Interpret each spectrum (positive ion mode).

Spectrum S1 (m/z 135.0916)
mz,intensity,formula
71.013,5,
79.055,4,C6H7+
80.050,4,C5H6N+
91.055,2,C7H7+
93.070,2,C7H9+
107.050,7,
107.061,14,C6H7N2+
107.086,4,
117.001,3,
135.092,100,C8H11N2+ (precursor)
Interpretation: Ion C8H11N2+, likely [M+H]+ of C8H10N2; structure open. RT = 221 s.
Structure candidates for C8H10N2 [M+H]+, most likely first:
  5,6,7,8-tetrahydroquinoxaline, c1cnc2c(n1)CCCC2, p=0.38
  6,7-Dihydro-5-methyl-5H-cyclopenta[b]pyrazine, CC1CCc2nccnc21, p=0.07
  5,6,7,8-tetrahydropyrido[1,2-b]pyridazine, C1=CC=NN2CCCCC=12, p=0.04
  other, p=0.51

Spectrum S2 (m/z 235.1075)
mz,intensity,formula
144.081,5,C10H10N+
146.096,6,C10H12N+
161.071,5,C9H9N2O+
172.076,12,C11H10NO+
189.066,5,C10H9N2O2+
189.102,34,C11H13N2O+
190.086,5,C11H12NO2+
205.049,7,
217.097,100,C12H13N2O2+
235.106,31,C12H15N2O3+ (precursor)
Interpretation: Ion formula C12H15N2O3+; adduct and structure open. RT = 226 s

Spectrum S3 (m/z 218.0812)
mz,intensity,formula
143.073,4,
144.081,19,C10H10N+
154.065,3,
157.052,4,
158.060,16,C10H8NO+
172.076,46,C11H10NO+
200.071,100,C12H10NO2+
218.080,20,C12H12NO3+ (precursor)
Interpretation: Ion C12H12NO3+, likely [M+H]+ of C12H11NO3; structure open. RT = 228 s

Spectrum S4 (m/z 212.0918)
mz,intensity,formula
70.066,4,
86.097,3,
124.076,11,C7H10NO+
134.060,12,C8H8NO+
152.071,100,C8H10NO2+
194.081,63,C10H12NO3+
212.092,26,C10H14NO4+ (precursor)
Interpretation: Ion C10H14NO4+, likely [M+H]+ of C10H13NO4; structure open. RT = 229 s.
Structure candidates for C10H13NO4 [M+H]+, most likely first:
  CC(=O)OCc1c(CO)cnc(C)c1O, p=0.08
  CC(=O)OCc1cnc(C)c(O)c1CO (in silico), p=0.03
  other, p=0.89

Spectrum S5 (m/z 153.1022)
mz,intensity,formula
70.066,88,C4H8N+
82.066,42,C5H8N+
98.061,37,C5H8NO+
108.069,35,C6H8N2+•
109.076,47,C6H9N2+
113.964,33,
124.063,100,C6H8N2O+•
125.071,98,C6H9N2O+
127.087,64,C6H11N2O+
137.071,99,C7H9N2O+
Interpretation: Ion formula C8H13N2O+; adduct and structure open. RT = 234 s

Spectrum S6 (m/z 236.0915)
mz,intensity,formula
144.081,9,C10H10N+
158.060,13,C10H8NO+
172.076,31,C11H10NO+
200.070,100,C12H10NO2+
218.081,56,C12H12NO3+
236.091,10,C12H14NO4+ (precursor)
Interpretation: Ion C12H14NO4+, likely [M+H]+ of C12H13NO4; structure open. RT = 234 s

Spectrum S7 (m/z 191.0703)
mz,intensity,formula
97.029,98,C5H5O2+
109.029,74,C6H5O2+
115.054,100,C9H7+
117.070,60,C9H9+
121.029,56,C7H5O2+
125.023,80,C6H5O3+
160.052,68,C10H8O2+•
161.060,52,C10H9O2+
173.059,55,
191.070,55,C11H11O3+ (precursor)
Interpretation: Ion formula C11H11O3+; adduct and structure open. RT = 234 s

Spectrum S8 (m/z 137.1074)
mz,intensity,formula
81.070,3,C6H9+
91.055,3,C7H7+
93.070,3,C7H9+
95.050,2,
95.061,6,C5H7N2+
108.069,5,C6H8N2+•
109.065,2,
109.076,4,C6H9N2+
119.061,2,
137.107,100,C8H13N2+ (precursor)
Interpretation: Ion C8H13N2+, likely [M+H]+ of C8H12N2; structure open. RT = 235 s.
Structure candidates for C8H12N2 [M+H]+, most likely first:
  2-Methyl-5-propylpyrazine, CCCc1cnc(C)cn1, p=0.35
  2-Methyl-3-propylpyrazine, CCCc1nccnc1C, p=0.24
  other, p=0.41

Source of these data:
Instrument: Q Exactive
Extract: methanol
Run type: medium control
Medium: YMS
Project: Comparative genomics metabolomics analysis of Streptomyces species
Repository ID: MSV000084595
